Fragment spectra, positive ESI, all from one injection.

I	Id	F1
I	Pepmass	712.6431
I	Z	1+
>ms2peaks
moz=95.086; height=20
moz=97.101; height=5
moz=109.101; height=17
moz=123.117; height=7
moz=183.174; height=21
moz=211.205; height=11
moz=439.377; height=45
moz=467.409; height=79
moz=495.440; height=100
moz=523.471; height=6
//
triacylglycerol; TG 40:0; C43H82O6; [M+NH4]+. Only the total of carbons and double bonds is known. Eluted at 66.9 min.
Assigned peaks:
  m/z 523.471 C33H63O4+
  m/z 495.440 C31H59O4+
  m/z 467.409 C29H55O4+
  m/z 439.377 C27H51O4+
  m/z 211.205 C14H27O+
  m/z 183.174 C12H23O+
  m/z 123.117 C9H15+
  m/z 109.101 C8H13+
  m/z 97.101 C7H13+
  m/z 95.086 C7H11+

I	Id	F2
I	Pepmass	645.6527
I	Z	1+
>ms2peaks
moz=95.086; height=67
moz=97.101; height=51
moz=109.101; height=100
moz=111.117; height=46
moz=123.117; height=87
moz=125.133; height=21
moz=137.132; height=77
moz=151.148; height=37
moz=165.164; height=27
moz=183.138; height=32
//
Tentative composition C44H85O2+. Estimated probability 0.64. Eluted at 67.0 min.
Assigned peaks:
  m/z 183.138 C11H19O2+
  m/z 165.164 C12H21+
  m/z 151.148 C11H19+
  m/z 137.132 C10H17+
  m/z 125.133 C9H17+
  m/z 123.117 C9H15+
  m/z 111.117 C8H15+
  m/z 109.101 C8H13+
  m/z 97.101 C7H13+
  m/z 95.086 C7H11+

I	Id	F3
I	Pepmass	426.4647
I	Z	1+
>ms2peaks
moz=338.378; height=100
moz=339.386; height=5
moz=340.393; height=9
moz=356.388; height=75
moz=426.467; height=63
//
The ion is C28H60NO+. Class: Organonitrogen compounds. Estimated probability 0.98. Eluted at 67.6 min.
Assigned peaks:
  m/z 426.467 precursor
  m/z 356.388 C23H50NO+ (C5H10 lost)
  m/z 340.393 C23H50N+ (C5H10O lost)
  m/z 338.378 C23H48N+ (C5H12O lost)

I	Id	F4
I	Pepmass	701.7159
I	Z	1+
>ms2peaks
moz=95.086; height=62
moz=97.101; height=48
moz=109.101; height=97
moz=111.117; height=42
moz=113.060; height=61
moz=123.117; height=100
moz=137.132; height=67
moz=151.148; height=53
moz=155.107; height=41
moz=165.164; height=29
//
Formula only (level 4): ion C48H93O2+; adduct uncertain. Eluted at 68.7 min.
Assigned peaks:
  m/z 165.164 C12H21+
  m/z 155.107 C9H15O2+
  m/z 151.148 C11H19+
  m/z 137.132 C10H17+
  m/z 123.117 C9H15+
  m/z 113.060 C6H9O2+
  m/z 111.117 C8H15+
  m/z 109.101 C8H13+
  m/z 97.101 C7H13+
  m/z 95.086 C7H11+

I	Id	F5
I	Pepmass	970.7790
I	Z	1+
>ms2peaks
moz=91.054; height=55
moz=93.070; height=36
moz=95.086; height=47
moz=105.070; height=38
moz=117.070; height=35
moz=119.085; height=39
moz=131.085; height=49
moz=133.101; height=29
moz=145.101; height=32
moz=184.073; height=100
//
Level 4: C63H100O6 | [M+NH4]+. Eluted at 69.0 min.
Assigned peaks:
  m/z 184.073 C9H12O4+•
  m/z 145.101 C11H13+
  m/z 133.101 C10H13+
  m/z 131.085 C10H11+
  m/z 119.085 C9H11+
  m/z 117.070 C9H9+
  m/z 105.070 C8H9+
  m/z 95.086 C7H11+
  m/z 93.070 C7H9+
  m/z 91.054 C7H7+

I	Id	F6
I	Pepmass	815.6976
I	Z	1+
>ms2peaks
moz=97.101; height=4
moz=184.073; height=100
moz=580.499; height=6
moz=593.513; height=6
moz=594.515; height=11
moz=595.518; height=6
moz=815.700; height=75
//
[M+H]+ of SM 42:1;O2, C47H95N2O6P (rule-based lipid annotation). Eluted at 69.8 min.
Assigned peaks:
  m/z 815.700 precursor
  m/z 184.073 C5H15NO4P+
  m/z 97.101 C7H13+

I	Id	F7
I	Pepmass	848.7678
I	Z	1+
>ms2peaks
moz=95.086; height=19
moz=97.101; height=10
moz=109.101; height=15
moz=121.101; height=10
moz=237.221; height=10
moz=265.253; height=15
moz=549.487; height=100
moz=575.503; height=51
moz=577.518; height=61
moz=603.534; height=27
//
Level 3: TG 50:2 | C53H98O6 | [M+NH4]+. Eluted at 70.0 min.
Assigned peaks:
  m/z 603.534 C39H71O4+
  m/z 577.518 C37H69O4+
  m/z 575.503 C37H67O4+
  m/z 549.487 C35H65O4+
  m/z 265.253 C18H33O+
  m/z 237.221 C16H29O+
  m/z 121.101 C9H13+
  m/z 109.101 C8H13+
  m/z 97.101 C7H13+
  m/z 95.086 C7H11+

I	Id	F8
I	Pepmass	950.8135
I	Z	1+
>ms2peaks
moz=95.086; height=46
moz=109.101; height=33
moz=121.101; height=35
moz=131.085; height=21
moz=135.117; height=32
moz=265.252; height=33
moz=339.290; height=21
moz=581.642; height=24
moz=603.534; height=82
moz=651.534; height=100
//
Lipid: TG 58:7 (C61H104O6, [M+NH4]+). Eluted at 70.1 min.
Assigned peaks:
  m/z 651.534 C43H71O4+
  m/z 603.534 C39H71O4+
  m/z 339.290 C21H39O3+
  m/z 265.252 C18H33O+
  m/z 135.117 C10H15+
  m/z 131.085 C10H11+
  m/z 121.101 C9H13+
  m/z 109.101 C8H13+
  m/z 95.086 C7H11+

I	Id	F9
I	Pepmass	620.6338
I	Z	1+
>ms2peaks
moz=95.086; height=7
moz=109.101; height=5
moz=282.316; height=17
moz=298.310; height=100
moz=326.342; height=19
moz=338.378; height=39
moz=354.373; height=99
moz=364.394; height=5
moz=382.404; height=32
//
The ion is C41H82NO2+. Estimated probability 0.97. Eluted at 70.3 min.
Assigned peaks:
  m/z 382.404 C25H52NO+
  m/z 364.394 C25H50N+
  m/z 354.373 C23H48NO+
  m/z 338.378 C23H48N+
  m/z 326.342 C21H44NO+
  m/z 298.310 C19H40NO+
  m/z 282.316 C19H40N+
  m/z 109.101 C8H13+
  m/z 95.086 C7H11+

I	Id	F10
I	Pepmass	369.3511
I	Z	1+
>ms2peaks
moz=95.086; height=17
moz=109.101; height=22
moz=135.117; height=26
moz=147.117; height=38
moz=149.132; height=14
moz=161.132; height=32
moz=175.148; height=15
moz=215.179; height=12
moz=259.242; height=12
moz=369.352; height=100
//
The ion is C27H45+. Estimated probability 1.00. Eluted at 70.7 min.
Assigned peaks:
  m/z 369.352 precursor
  m/z 259.242 C19H31+
  m/z 215.179 C16H23+
  m/z 175.148 C13H19+
  m/z 161.132 C12H17+
  m/z 149.132 C11H17+
  m/z 147.117 C11H15+
  m/z 135.117 C10H15+
  m/z 109.101 C8H13+
  m/z 95.086 C7H11+

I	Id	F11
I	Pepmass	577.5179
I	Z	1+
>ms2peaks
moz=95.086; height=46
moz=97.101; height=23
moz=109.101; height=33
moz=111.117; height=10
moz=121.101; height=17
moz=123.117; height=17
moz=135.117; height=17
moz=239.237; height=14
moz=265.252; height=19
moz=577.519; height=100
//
The ion is C37H69O4+. Estimated probability 1.00. Eluted at 70.9 min.
Assigned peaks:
  m/z 577.519 precursor
  m/z 265.252 C18H33O+
  m/z 239.237 C16H31O+
  m/z 135.117 C10H15+
  m/z 123.117 C9H15+
  m/z 121.101 C9H13+
  m/z 111.117 C8H15+
  m/z 109.101 C8H13+
  m/z 97.101 C7H13+
  m/z 95.086 C7H11+

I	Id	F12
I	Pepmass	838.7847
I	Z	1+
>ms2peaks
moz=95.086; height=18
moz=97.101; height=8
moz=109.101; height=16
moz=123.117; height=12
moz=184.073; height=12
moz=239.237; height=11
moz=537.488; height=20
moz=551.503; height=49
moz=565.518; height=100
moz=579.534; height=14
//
Level 3: TG 49:0 | C52H100O6 | [M+NH4]+. Eluted at 71.1 min.
Assigned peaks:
  m/z 579.534 C37H71O4+
  m/z 565.518 C36H69O4+
  m/z 551.503 C35H67O4+
  m/z 537.488 C34H65O4+
  m/z 239.237 C16H31O+
  m/z 123.117 C9H15+
  m/z 109.101 C8H13+
  m/z 97.101 C7H13+
  m/z 95.086 C7H11+

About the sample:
Sample origin: Homo sapiens
Acquired on: LTQ Orbitrap Velos
Time: 36 h
Treatment: mock infection (control)
Method: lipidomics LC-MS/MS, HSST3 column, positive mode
Material: primary lung fibroblasts
Study: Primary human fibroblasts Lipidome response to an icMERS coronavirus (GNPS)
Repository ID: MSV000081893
